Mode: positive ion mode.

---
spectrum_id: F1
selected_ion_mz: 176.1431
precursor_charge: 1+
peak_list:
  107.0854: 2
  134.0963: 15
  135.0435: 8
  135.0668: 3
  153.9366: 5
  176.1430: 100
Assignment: Ion formula C12H18N+; adduct and structure open. Eluted at 7.8 min.
Annotated peaks: 107.0854 C8H11+; 134.0963 C9H12N+; 176.1430 C12H18N+ (precursor)

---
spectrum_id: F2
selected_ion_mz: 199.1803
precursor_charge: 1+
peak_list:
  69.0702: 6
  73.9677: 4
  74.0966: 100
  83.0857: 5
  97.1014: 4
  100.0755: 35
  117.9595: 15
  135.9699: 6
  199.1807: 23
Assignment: Likely formula C11H22N2O ([M+H]+, ion C11H23N2O+). Class: Organic carbonic acids and derivatives. Eluted at 9.3 min.
Annotated peaks: 69.0702 C5H9+; 74.0966 C4H12N+; 83.0857 C6H11+; 100.0755 C5H10NO+; 199.1807 C11H23N2O+ (precursor)
Ranked candidates for C11H22N2O [M+H]+: 3-cyclohexyl-1,1-diethylurea, CCN(CC)C(=O)NC1CCCCC1 0.35; something else 0.65

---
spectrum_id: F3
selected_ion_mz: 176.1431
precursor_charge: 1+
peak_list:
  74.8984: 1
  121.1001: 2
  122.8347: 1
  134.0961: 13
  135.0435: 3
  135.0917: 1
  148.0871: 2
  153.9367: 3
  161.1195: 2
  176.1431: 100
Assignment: Ion formula C12H18N+; adduct and structure open. Eluted at 8.2 min.
Annotated peaks: 121.1001 C9H13+; 134.0961 C9H12N+; 161.1195 C11H15N+•; 176.1431 C12H18N+ (precursor)

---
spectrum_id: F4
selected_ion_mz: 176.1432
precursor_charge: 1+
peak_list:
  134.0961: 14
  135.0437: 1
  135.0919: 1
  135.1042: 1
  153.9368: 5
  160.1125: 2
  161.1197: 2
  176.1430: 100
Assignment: Ion formula C12H18N+; adduct and structure open. Eluted at 8.5 min.
Annotated peaks: 134.0961 C9H12N+; 160.1125 C11H14N+; 161.1197 C11H15N+•; 176.1430 C12H18N+ (precursor)

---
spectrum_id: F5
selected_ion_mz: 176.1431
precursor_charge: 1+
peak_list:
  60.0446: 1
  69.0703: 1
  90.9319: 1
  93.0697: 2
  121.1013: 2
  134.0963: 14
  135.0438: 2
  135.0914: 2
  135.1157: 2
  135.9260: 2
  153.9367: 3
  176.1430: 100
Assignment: Ion formula C12H18N+; adduct and structure open. Eluted at 8.4 min.
Annotated peaks: 69.0703 C5H9+; 93.0697 C7H9+; 121.1013 C9H13+; 134.0963 C9H12N+; 176.1430 C12H18N+ (precursor)

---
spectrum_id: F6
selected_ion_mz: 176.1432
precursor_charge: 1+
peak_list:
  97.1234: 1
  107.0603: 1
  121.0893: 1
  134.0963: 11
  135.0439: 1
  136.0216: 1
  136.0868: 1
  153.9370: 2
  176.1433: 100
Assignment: Ion formula C12H18N+; adduct and structure open. Eluted at 9.2 min.
Annotated peaks: 134.0963 C9H12N+; 176.1433 C12H18N+ (precursor)

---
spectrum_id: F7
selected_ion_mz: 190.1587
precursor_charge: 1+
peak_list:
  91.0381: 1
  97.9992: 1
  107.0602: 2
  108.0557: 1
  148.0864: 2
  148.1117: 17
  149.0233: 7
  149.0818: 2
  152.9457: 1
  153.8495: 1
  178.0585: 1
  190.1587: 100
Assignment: Ion formula C13H20N+; adduct and structure open. Eluted at 9.1 min.
Annotated peaks: 148.1117 C10H14N+; 190.1587 C13H20N+ (precursor)

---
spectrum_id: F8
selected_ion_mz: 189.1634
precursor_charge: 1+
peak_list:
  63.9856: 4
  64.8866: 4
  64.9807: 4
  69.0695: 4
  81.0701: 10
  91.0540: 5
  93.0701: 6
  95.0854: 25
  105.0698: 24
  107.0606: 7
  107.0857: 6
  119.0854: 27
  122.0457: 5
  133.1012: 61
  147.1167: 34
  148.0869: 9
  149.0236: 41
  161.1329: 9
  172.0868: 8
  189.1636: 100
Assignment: Ion formula C14H21+; adduct and structure open. Eluted at 7.9 min.
Annotated peaks: 69.0695 C5H9+; 81.0701 C6H9+; 91.0540 C7H7+; 93.0701 C7H9+; 95.0854 C7H11+; 105.0698 C8H9+; 107.0857 C8H11+; 119.0854 C9H11+; 133.1012 C10H13+; 147.1167 C11H15+; 161.1329 C12H17+; 189.1636 C14H21+ (precursor)
Ranked candidates for C14H22O [M+H-H2O]+: C=C(C)C1CCC2(C)CCC(O)C=C2C1 0.09; CC1(O)CCC2C=CCC3C(C21)C3(C)C (in silico) 0.03; CC1=CC2(C=CC(C)O2)C(C(C)C)CC1 0.03; something else 0.85

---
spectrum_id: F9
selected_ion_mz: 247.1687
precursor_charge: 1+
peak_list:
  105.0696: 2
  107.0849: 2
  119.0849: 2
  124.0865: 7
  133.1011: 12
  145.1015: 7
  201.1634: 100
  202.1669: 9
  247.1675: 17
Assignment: Ion formula C16H23O2+; adduct and structure open. Eluted at 7.6 min.
Annotated peaks: 133.1011 C10H13+; 145.1015 C11H13+; 201.1634 C15H21+; 247.1675 C16H23O2+ (precursor)

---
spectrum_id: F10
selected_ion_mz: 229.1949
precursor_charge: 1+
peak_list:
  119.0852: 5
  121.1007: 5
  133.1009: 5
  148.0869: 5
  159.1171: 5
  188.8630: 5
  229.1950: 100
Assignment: Ion formula C17H25+; adduct and structure open. Eluted at 7.9 min.
Annotated peaks: 119.0852 C9H11+; 121.1007 C9H13+; 133.1009 C10H13+; 159.1171 C12H15+; 229.1950 C17H25+ (precursor)

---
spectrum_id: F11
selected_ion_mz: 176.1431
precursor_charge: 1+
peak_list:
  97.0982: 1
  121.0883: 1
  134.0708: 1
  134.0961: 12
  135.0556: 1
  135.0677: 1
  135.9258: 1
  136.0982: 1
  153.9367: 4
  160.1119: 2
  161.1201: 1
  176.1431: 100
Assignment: Ion formula C12H18N+; adduct and structure open. Eluted at 8.7 min.
Annotated peaks: 134.0961 C9H12N+; 160.1119 C11H14N+; 176.1431 C12H18N+ (precursor)

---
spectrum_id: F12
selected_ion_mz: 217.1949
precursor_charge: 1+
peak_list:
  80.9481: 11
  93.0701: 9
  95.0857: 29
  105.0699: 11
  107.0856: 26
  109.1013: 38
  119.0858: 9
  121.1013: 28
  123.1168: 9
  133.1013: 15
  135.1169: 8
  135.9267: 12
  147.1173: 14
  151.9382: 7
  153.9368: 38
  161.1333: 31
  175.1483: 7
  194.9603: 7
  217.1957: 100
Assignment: Ion formula C16H25+; adduct and structure open. Eluted at 7.9 min.
Annotated peaks: 93.0701 C7H9+; 95.0857 C7H11+; 105.0699 C8H9+; 107.0856 C8H11+; 109.1013 C8H13+; 119.0858 C9H11+; 121.1013 C9H13+; 123.1168 C9H15+; 133.1013 C10H13+; 135.1169 C10H15+; 147.1173 C11H15+; 161.1333 C12H17+; 175.1483 C13H19+; 217.1957 C16H25+ (precursor)

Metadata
Sample origin: Rattus
Acquired on: Q Exactive
Preparation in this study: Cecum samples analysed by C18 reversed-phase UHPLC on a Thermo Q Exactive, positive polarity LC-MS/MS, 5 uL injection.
Material: cecum
Method: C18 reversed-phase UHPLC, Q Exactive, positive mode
Dataset: SEED - Rat Cecum
Keywords: SEED, CMI, rat, cecum
Accession: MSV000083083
